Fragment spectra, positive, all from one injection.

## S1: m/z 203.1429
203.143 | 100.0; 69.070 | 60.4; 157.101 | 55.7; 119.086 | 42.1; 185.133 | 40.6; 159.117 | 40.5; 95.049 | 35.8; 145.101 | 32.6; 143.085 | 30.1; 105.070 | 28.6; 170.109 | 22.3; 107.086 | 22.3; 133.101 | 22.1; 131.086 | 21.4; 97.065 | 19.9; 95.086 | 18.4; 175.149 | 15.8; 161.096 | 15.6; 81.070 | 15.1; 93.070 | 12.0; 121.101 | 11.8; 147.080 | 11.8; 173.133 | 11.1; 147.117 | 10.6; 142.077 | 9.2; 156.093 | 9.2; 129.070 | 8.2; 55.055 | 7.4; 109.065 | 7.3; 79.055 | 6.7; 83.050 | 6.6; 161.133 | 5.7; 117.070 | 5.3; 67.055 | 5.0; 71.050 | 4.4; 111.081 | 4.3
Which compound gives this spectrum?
Composition C14H19O+; not identified further. RT 5.4 min.
Peak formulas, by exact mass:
203.143 C14H19O+ (precursor)
185.133 C14H17+ loss of H2O
175.149 C13H19+ loss of CO
173.133 C13H17+ loss of CH2O
170.109 C13H14+•
161.133 C12H17+ loss of C2H2O
161.096 C11H13O+ loss of C3H6
159.117 C12H15+ loss of C2H4O
157.101 C12H13+ loss of C2H6O
156.093 C12H12+•
147.117 C11H15+ loss of C3H4O
147.080 C10H11O+ loss of C4H8
145.101 C11H13+ loss of C3H6O
143.085 C11H11+ loss of C3H8O
142.077 C11H10+•
133.101 C10H13+ loss of C4H6O
131.086 C10H11+ loss of C4H8O
129.070 C10H9+ loss of C4H10O
121.101 C9H13+ loss of C5H6O
119.086 C9H11+ loss of C5H8O
117.070 C9H9+ loss of C5H10O
111.081 C7H11O+ loss of C7H8
109.065 C7H9O+ loss of C7H10
107.086 C8H11+ loss of C6H8O
105.070 C8H9+ loss of C6H10O
97.065 C6H9O+ loss of C8H10
95.086 C7H11+ loss of C7H8O
95.049 C6H7O+ loss of C8H12
93.070 C7H9+ loss of C7H10O
83.050 C5H7O+ loss of C9H12
81.070 C6H9+ loss of C8H10O
79.055 C6H7+ loss of C8H12O
71.050 C4H7O+ loss of C10H12
69.070 C5H9+ loss of C9H10O
67.055 C5H7+ loss of C9H12O
55.055 C4H7+ loss of C10H12O

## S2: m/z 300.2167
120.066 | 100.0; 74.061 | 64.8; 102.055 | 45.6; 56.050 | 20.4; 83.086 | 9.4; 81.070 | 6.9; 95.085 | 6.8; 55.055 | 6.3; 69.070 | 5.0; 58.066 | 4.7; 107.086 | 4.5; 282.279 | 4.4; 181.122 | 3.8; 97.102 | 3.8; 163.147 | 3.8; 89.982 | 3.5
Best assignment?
Ion C16H30NO4+, likely [M+H]+ of C16H29NO4; structure open. Likely class: Carboxylic acids and derivatives. RT 5.0 min.
Peak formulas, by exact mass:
120.066 C4H10NO3+ loss of C12H20O
107.086 C8H11+ loss of C8H19NO4
102.055 C4H8NO2+ loss of C12H22O2
95.085 C7H11+
83.086 C6H11+
81.070 C6H9+
74.061 C3H8NO+
69.070 C5H9+
58.066 C3H8N+
56.050 C3H6N+
55.055 C4H7+

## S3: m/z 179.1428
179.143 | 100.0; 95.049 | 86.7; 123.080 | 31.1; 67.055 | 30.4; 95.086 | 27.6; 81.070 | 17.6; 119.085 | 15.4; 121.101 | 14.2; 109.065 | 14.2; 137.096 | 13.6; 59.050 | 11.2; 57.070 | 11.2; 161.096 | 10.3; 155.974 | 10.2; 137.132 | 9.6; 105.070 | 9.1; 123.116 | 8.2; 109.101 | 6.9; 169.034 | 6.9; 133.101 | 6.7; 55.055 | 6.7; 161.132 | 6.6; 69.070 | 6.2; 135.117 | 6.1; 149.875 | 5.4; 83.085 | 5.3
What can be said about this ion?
Composition C12H19O+; not identified further. RT 5.1 min.
Peak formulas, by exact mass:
179.143 C12H19O+ (precursor)
161.132 C12H17+ loss of H2O
137.132 C10H17+ loss of C2H2O
137.096 C9H13O+ loss of C3H6
135.117 C10H15+ loss of C2H4O
133.101 C10H13+ loss of C2H6O
123.116 C9H15+ loss of C3H4O
123.080 C8H11O+ loss of C4H8
121.101 C9H13+ loss of C3H6O
119.085 C9H11+ loss of C3H8O
109.101 C8H13+ loss of C4H6O
109.065 C7H9O+ loss of C5H10
105.070 C8H9+ loss of C4H10O
95.086 C7H11+ loss of C5H8O
95.049 C6H7O+ loss of C6H12
83.085 C6H11+ loss of C6H8O
81.070 C6H9+ loss of C6H10O
69.070 C5H9+ loss of C7H10O
67.055 C5H7+ loss of C7H12O
59.050 C3H7O+ loss of C9H12
57.070 C4H9+ loss of C8H10O
55.055 C4H7+ loss of C8H12O

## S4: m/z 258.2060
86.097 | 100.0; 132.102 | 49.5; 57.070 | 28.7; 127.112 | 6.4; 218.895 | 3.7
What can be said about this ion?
[M+H]+ of Leu-C8:0 (C14H27NO3); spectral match. CCCCCCCC(=O)NC(CC(C)C)C(=O)O A positional isomer or stereoisomer could give the same spectrum. RT 5.0 min.
Peak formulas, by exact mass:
132.102 C6H14NO2+ loss of C8H14O
127.112 C8H15O+ loss of C6H13NO2
86.097 C5H12N+ loss of C9H16O3
57.070 C4H9+

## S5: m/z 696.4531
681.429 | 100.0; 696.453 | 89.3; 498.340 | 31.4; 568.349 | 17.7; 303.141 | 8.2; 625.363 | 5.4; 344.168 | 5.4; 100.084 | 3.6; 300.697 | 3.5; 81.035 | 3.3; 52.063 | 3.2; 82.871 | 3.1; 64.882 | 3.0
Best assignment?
Unknown. RT 5.6 min.

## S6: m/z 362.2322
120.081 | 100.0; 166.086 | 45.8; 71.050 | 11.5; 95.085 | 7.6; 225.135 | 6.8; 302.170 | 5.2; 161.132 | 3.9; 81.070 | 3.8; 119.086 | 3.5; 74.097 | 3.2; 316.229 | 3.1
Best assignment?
Ion C21H32NO4+, likely [M+H]+ of C21H31NO4; structure open. Likely class: Carboxylic acids and derivatives. RT 5.0 min.
Peak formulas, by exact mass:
166.086 C9H12NO2+ loss of C12H20O2
120.081 C8H10N+
95.085 C7H11+
71.050 C4H7O+

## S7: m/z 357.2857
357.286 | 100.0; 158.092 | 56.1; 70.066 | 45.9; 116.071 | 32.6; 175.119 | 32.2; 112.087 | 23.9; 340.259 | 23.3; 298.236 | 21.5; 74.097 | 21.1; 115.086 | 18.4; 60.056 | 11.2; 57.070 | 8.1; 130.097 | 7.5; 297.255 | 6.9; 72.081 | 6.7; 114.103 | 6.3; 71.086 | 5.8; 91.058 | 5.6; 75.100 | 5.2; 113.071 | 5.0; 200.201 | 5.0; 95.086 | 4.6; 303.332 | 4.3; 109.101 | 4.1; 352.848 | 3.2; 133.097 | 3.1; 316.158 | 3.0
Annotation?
Neutral formula C18H36N4O3 ([M+H]+); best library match Arg-C12:0, SMILES CCCCCCCCCCCC(=O)NC(CCCNC(=N)N)C(=O)O. The spectrum does not place double bonds or branches. RT 4.6 min.
Peak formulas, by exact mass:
357.286 C18H37N4O3+ (precursor)
340.259 C18H34N3O3+ loss of NH3
297.255 C17H33N2O2+ loss of CH4N2O
200.201 C12H26NO+ loss of C6H11N3O2
175.119 C6H15N4O2+ loss of C12H22O
158.092 C6H12N3O2+ loss of C12H25NO
133.097 C5H13N2O2+
130.097 C5H12N3O+
116.071 C5H10NO2+
115.086 C5H11N2O+
114.103 C5H12N3+
113.071 C5H9N2O+
112.087 C5H10N3+
109.101 C8H13+
95.086 C7H11+
72.081 C4H10N+
71.086 C5H11+
70.066 C4H8N+
57.070 C4H9+

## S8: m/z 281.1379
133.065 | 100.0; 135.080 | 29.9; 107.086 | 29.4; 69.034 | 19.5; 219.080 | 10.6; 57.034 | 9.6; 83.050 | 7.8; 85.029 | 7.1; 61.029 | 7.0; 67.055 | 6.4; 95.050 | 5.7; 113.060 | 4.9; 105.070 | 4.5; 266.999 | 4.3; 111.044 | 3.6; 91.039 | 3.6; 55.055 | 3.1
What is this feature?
Composition C15H21O5+; not identified further. RT 5.4 min.
Peak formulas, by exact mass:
135.080 C9H11O+ loss of C6H10O4
133.065 C9H9O+ loss of C6H12O4
113.060 C6H9O2+ loss of C9H12O3
107.086 C8H11+ loss of C7H10O5
105.070 C8H9+ loss of C7H12O5
95.050 C6H7O+ loss of C9H14O4
85.029 C4H5O2+ loss of C11H16O3
83.050 C5H7O+ loss of C10H14O4
69.034 C4H5O+
67.055 C5H7+
61.029 C2H5O2+
57.034 C3H5O+

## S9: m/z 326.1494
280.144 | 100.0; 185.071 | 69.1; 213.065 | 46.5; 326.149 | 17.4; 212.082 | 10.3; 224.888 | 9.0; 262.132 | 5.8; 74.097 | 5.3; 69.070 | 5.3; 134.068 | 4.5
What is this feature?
Ion C18H20N3O3+, likely [M+H]+ of C18H19N3O3; structure open. RT 5.4 min.
Structure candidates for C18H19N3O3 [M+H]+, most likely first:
CCC(C)C(NC(=O)c1cc2c(cn1)[nH]c1ccccc12)C(=O)O 5%
CC(C)CC(NC(=O)c1nccc2c1[nH]c1ccccc12)C(=O)O (in silico) 4%
CC(C)CC(NC(=O)c1cc2c(cn1)[nH]c1ccccc12)C(=O)O 3%
not listed 88%
Peak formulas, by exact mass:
326.149 C18H20N3O3+ (precursor)
280.144 C17H18N3O+ loss of CH2O2
212.082 C12H10N3O+ loss of C6H10O2
185.071 C11H9N2O+ loss of C7H11NO2
74.097 C4H12N+
69.070 C5H9+

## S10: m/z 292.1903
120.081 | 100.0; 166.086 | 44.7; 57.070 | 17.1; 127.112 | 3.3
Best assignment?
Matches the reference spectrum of Phe-C8:0. Formula C17H25NO3, ion [M+H]+, structure CCCCCCCC(=O)NC(Cc1ccccc1)C(=O)O. RT 5.1 min.
Peak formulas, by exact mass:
166.086 C9H12NO2+ from *NC(Cc1ccccc1)C(=O)O
127.112 C8H15O+ from *C(=O)CCCCCCC
120.081 C8H10N+ phenylalanine immonium
57.070 C4H9+ from *CCCC

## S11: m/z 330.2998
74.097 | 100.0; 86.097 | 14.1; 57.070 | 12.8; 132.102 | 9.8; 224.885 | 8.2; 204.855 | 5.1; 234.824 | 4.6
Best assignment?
Composition C19H40NO3+; not identified further. RT 4.7 min.
Peak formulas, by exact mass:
132.102 C6H14NO2+ loss of C13H26O
86.097 C5H12N+
74.097 C4H12N+
57.070 C4H9+

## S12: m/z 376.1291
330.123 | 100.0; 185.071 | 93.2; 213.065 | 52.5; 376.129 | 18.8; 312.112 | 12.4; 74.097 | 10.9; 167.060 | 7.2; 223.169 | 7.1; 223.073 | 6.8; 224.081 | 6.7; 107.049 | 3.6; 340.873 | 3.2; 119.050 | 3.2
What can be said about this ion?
Ion C21H18N3O4+, likely [M+H]+ of C21H17N3O4; structure open. RT 4.6 min.
Structure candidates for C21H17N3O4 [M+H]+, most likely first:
O=C(NC(Cc1ccc(O)cc1)C(=O)O)c1nccc2c1[nH]c1ccccc12 (in silico) 16%
O=C(NC(Cc1ccc(O)cc1)C(=O)O)c1cc2c(cn1)[nH]c1ccccc12 11%
not listed 73%
Peak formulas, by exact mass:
376.129 C21H18N3O4+ (precursor)
330.123 C20H16N3O2+ loss of CH2O2
224.081 C13H10N3O+ loss of C8H8O3
213.065 C12H9N2O2+ loss of C9H9NO2
185.071 C11H9N2O+ loss of C10H9NO3
167.060 C11H7N2+

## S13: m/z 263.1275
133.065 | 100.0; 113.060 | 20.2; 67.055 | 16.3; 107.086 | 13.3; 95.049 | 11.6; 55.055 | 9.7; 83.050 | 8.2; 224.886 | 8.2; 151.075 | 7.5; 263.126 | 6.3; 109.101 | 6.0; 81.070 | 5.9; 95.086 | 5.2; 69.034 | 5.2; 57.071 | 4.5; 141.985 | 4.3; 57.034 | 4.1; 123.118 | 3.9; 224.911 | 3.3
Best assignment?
Composition C15H19O4+; not identified further. Likely class: Benzene and substituted derivatives. RT 5.5 min.
Peak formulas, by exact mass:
263.126 C15H19O4+ (precursor)
151.075 C9H11O2+ loss of C6H8O2
133.065 C9H9O+ loss of C6H10O3
113.060 C6H9O2+ loss of C9H10O2
109.101 C8H13+ loss of C7H6O4
107.086 C8H11+ loss of C7H8O4
95.086 C7H11+ loss of C8H8O4
95.049 C6H7O+ loss of C9H12O3
83.050 C5H7O+ loss of C10H12O3
81.070 C6H9+ loss of C9H10O4
69.034 C4H5O+ loss of C11H14O3
67.055 C5H7+ loss of C10H12O4
57.071 C4H9+
57.034 C3H5O+
55.055 C4H7+

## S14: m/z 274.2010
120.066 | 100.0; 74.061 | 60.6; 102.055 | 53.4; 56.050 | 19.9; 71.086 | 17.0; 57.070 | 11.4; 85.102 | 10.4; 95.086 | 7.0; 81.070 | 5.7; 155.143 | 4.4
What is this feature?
Ion C14H28NO4+, likely [M+H]+ of C14H27NO4; structure open. Likely class: Carboxylic acids and derivatives. RT 4.6 min.
Structure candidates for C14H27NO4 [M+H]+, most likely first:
Thr-C10:0, CCCCCCCCCC(=O)NC(C(=O)O)C(C)O (in silico) 11%
not listed 89%
Peak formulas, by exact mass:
155.143 C10H19O+ loss of C4H9NO3
120.066 C4H10NO3+ loss of C10H18O
102.055 C4H8NO2+ loss of C10H20O2
95.086 C7H11+ loss of C7H17NO4
85.102 C6H13+ loss of C8H15NO4
81.070 C6H9+ loss of C8H19NO4
74.061 C3H8NO+
71.086 C5H11+
57.070 C4H9+
56.050 C3H6N+

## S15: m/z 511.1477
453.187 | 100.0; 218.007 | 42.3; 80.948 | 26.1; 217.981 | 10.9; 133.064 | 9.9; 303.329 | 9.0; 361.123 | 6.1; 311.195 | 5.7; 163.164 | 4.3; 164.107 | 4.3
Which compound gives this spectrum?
Unknown. RT 5.0 min.

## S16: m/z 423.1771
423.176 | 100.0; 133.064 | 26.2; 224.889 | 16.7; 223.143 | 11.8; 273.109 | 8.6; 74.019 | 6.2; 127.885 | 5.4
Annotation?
No annotation. RT 5.4 min.

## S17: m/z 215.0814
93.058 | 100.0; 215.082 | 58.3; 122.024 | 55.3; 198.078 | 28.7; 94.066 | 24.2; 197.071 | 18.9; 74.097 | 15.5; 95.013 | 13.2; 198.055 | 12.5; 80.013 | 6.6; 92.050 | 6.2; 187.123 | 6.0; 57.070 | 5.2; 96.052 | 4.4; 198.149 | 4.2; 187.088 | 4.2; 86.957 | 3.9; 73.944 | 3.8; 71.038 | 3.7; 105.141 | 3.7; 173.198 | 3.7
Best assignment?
Ion C12H11N2O2+, likely [M+H]+ of C12H10N2O2; structure open. RT 5.2 min.
Structure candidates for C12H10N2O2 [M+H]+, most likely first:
4-phenyldiazenylbenzene-1,3-diol, Oc1ccc(N=Nc2ccccc2)c(O)c1 18%
2-phenyldiazenylbenzene-1,3-diol, Oc1cccc(O)c1N=Nc1ccccc1 17%
5-(phenylhydrazinylidene)cyclohex-3-ene-1,2-dione, O=C1C=CC(=NNc2ccccc2)CC1=O 6%
not listed 59%
Peak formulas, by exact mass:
215.082 C12H11N2O2+ (precursor)
198.078 C12H10N2O+•
198.055 C12H8NO2+ loss of NH3
197.071 C12H9N2O+ loss of H2O
122.024 C6H4NO2+ loss of C6H7N
95.013 C5H3O2+ loss of C7H8N2
94.066 C6H8N+ loss of C6H3NO2
93.058 C6H7N+•
92.050 C6H6N+ loss of C6H5NO2
80.013 C4H2NO+ loss of C8H9NO

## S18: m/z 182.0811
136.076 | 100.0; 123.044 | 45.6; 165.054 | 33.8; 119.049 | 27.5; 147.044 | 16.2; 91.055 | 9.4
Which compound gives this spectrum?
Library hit: Tyrosine; C9H11NO3; [M+H]+; OC(=O)C(N)Cc1ccc(O)cc1. Belongs to Organic acids and derivatives / Carboxylic acids and derivatives. RT 5.1 min.
Peak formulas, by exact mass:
165.054 C9H9O3+ loss of NH3
147.044 C9H7O2+ loss of H2O + NH3
136.076 C8H10NO+ loss of CH2O2
123.044 C7H7O2+ loss of C2H5NO
119.049 C8H7O+ loss of CH5NO2
91.055 C7H7+ loss of C2H5NO3

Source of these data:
Sample origin: Bacillus subtilis
MS platform: Q Exactive HF
Preparation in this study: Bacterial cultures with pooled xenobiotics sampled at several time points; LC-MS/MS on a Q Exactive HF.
Time: time point 0
Method: Q Exactive HF
Data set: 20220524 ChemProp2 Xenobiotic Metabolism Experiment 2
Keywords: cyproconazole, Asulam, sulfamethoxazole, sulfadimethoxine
